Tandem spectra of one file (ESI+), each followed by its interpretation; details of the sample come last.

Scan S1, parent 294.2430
> 10 % at m/z 79.0544 [C6H7+], 81.0701 [C6H9+], 83.0856 [C6H11+], 91.0543 [C7H7+], 93.0699 [C7H9+], 95.0856 [C7H11+], 97.1011 [C7H13+], 105.0699 [C8H9+], 107.0856 [C8H11+], 109.1012 [C8H13+], 119.0856 [C9H11+], 121.1012 [C9H13+], 125.0960 [C8H13O+], 133.1012 [C10H13+], 135.0804 [C9H11O+], 135.1167 [C10H15+], 137.0961 [C9H13O+], 147.1169 [C11H15+], 149.1327 [C11H17+], 151.1118 [C10H15O+], 161.1326 [C12H17+], 165.0911 [C10H13O2+], 170.1176 [C9H16NO2+], 175.1480 [C13H19+], 231.2108 [C17H27+ loss of CH5NO2], 241.1951 [C18H25+ loss of 2 H2O + NH3], 259.2058 [C18H27O+ loss of H2O + NH3], 277.2163 [C18H29O2+ loss of NH3].
ID: Ion formula C18H32NO2+; adduct and structure open. Confidence 0.96. Retention 614 s.

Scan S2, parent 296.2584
> 10 % at m/z 79.0544 [C6H7+], 81.0701 [C6H9+], 83.0857 [C6H11+], 93.0699 [C7H9+], 95.0856 [C7H11+], 97.1012 [C7H13+], 107.0855 [C8H11+], 109.1012 [C8H13+], 121.1012 [C9H13+], 123.1168 [C9H15+], 133.1013 [C10H13+], 135.0804 [C9H11O+], 135.1168 [C10H15+], 137.1324 [C10H17+], 141.1274 [C9H17O+], 147.1169 [C11H15+], 149.1326 [C11H17+], 153.1274 [C10H17O+], 161.1325 [C12H17+], 163.1482 [C12H19+], 233.2266 [C17H29+ loss of CH5NO2], 243.2109 [C18H27+ loss of 2 H2O + NH3], 251.2371 [C17H31O+ loss of CH3NO], 261.2216 [C18H29O+ loss of H2O + NH3], 279.2320 [C18H31O2+ loss of NH3], 296.2587 [precursor].
≤ 10 % at m/z 97.0650 [C6H9O+], 173.1319.
ID: Ion formula C18H34NO2+; adduct and structure open. Confidence 1.00. Retention 620 s.

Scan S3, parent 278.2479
> 10 % at m/z 79.0545 [C6H7+], 81.0701 [C6H9+], 83.0857 [C6H11+], 93.0700 [C7H9+], 95.0856 [C7H11+], 97.0649 [C6H9O+], 105.0698 [C8H9+], 107.0856 [C8H11+], 109.1012 [C8H13+], 115.0754, 121.1012 [C9H13+], 123.1168 [C9H15+], 131.0857 [C10H11+], 133.1012 [C10H13+], 135.1168 [C10H15+], 137.1326 [C10H17+], 145.1013 [C11H13+], 147.1169 [C11H15+], 149.1326 [C11H17+], 159.1171, 161.1327 [C12H17+], 163.1482 [C12H19+], 173.1327, 177.1638 [C13H21+], 187.1483, 243.2110 [C18H27+ loss of H2O + NH3], 261.2216 [C18H29O+ loss of NH3], 278.2481 [precursor].
ID: Ion formula C18H32NO+; adduct and structure open. Confidence 0.96. Retention 618 s.

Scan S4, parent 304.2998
> 10 % at m/z 91.0543 [C7H7+], 212.2374 [C14H30N+ loss of C7H8], 304.3001 [precursor].
≤ 10 % at m/z 81.0701, 95.0855, 97.0648, 99.0443, 109.0649, 111.0806, 113.0597, 121.1014, 123.0806, 127.0754, 169.0860.
ID: [M]+ of C21H38N: Benzododecinium, CCCCCCCCCCCC[N+](C)(C)Cc1ccccc1, or an isomer much like it. Likely class: Benzene and substituted derivatives. Confidence 0.95. Retention 619 s.
Structure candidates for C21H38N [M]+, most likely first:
  Benzododecinium, CCCCCCCCCCCC[N+](C)(C)Cc1ccccc1 (0.95)
  something else (0.05)

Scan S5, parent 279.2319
> 10 % at m/z 79.0545 [C6H7+], 81.0701 [C6H9+], 83.0857 [C6H11+], 93.0700 [C7H9+], 95.0856 [C7H11+], 107.0856 [C8H11+], 109.1013 [C8H13+], 119.0856 [C9H11+], 121.1013 [C9H13+], 123.1168 [C9H15+], 127.1118 [C8H15O+], 135.1169 [C10H15+], 137.0962 [C9H13O+], 149.1326 [C11H17+], 153.1274 [C10H17O+], 169.1225 [C10H17O2+], 261.2213 [C18H29O+ loss of H2O], 279.2318 [precursor].
≤ 10 % at m/z 97.0649 [C6H9O+], 97.1013 [C7H13+], 133.1012 [C10H13+], 137.1325 [C10H17+], 145.1012 [C11H13+], 147.1170 [C11H15+], 159.1167, 173.1322, 243.2112 [C18H27+ loss of 2 H2O], 247.1698.
ID: Ion formula C18H31O2+; adduct and structure open. Likely class: Fatty Acyls. Confidence 1.00. Retention 615 s.

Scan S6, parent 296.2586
> 10 % at m/z 81.0701 [C6H9+], 95.0856 [C7H11+], 109.1012 [C8H13+], 119.0856 [C9H11+], 123.1168 [C9H15+], 127.1117 [C8H15O+], 135.1168 [C10H15+], 153.1274 [C10H17O+], 169.1224 [C10H17O2+], 261.2215 [C18H29O+ loss of H2O + NH3], 279.2320 [C18H31O2+ loss of NH3], 296.2585 [precursor].
≤ 10 % at m/z 79.0544 [C6H7+], 83.0857 [C6H11+], 91.0542, 93.0699 [C7H9+], 107.0856 [C8H11+], 121.1012 [C9H13+], 133.1012, 137.0961 [C9H13O+], 137.1324 [C10H17+], 149.1326, 155.1431 [C10H19O+], 170.1539 [C10H20NO+], 181.1587 [C12H21O+], 195.1742 [C13H23O+], 233.2263, 243.2109 [C18H27+ loss of 2 H2O + NH3].
ID: Ion formula C18H34NO2+; adduct and structure open. Confidence 0.98. Retention 614 s.

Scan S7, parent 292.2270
> 10 % at m/z 81.0703 [C6H9+], 93.0700 [C7H9+], 95.0855 [C7H11+], 97.0648 [C6H9O+], 99.0803 [C6H11O+], 119.0856 [C9H11+], 149.1326 [C11H17+], 151.1119 [C10H15O+], 159.1170 [C12H15+], 161.0963 [C11H13O+], 177.1274 [C12H17O+], 257.1900 [C18H25O+ loss of H2O + NH3], 275.2007 [C18H27O2+ loss of NH3], 292.2256 [precursor].
≤ 10 % at m/z 91.0542 [C7H7+], 95.0490 [C6H7O+], 109.0648 [C7H9O+], 109.1013 [C8H13+], 121.1011 [C9H13+], 123.0805, 131.0853 [C10H11+], 133.1011 [C10H13+], 135.0806 [C9H11O+], 135.1164 [C10H15+], 145.1015 [C11H13+], 149.0962 [C10H13O+], 165.1274 [C11H17O+], 247.2054 [C17H27O+ loss of CH3NO].
ID: Tentative composition C18H30NO2+. Confidence 0.79. Retention 615 s.

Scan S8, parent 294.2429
> 10 % at m/z 81.0700 [C6H9+], 83.0858 [C6H11+], 90.9768, 91.0543 [C7H7+], 93.0699 [C7H9+], 95.0856 [C7H11+], 105.0700 [C8H9+], 107.0857 [C8H11+], 109.1013 [C8H13+], 119.0855 [C9H11+], 121.1013 [C9H13+], 123.0803, 123.1168 [C9H15+], 133.1012 [C10H13+], 135.1167 [C10H15+], 147.1169 [C11H15+], 151.1117 [C10H15O+], 153.1273 [C10H17O+], 158.9642, 161.1330 [C12H17+], 165.1281 [C11H17O+], 175.1486 [C13H19+], 179.1428 [C12H19O+], 231.2108 [C17H27+ loss of CH5NO2], 241.1956 [C18H25+ loss of 2 H2O + NH3], 259.2057 [C18H27O+ loss of H2O + NH3], 277.2168 [C18H29O2+ loss of NH3], 294.2472.
ID: Tentative composition C18H32NO2+. Confidence 0.90. Retention 620 s.

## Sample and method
Source given for the study: environmental samples
Mass spectrometer: Q Exactive
Preparation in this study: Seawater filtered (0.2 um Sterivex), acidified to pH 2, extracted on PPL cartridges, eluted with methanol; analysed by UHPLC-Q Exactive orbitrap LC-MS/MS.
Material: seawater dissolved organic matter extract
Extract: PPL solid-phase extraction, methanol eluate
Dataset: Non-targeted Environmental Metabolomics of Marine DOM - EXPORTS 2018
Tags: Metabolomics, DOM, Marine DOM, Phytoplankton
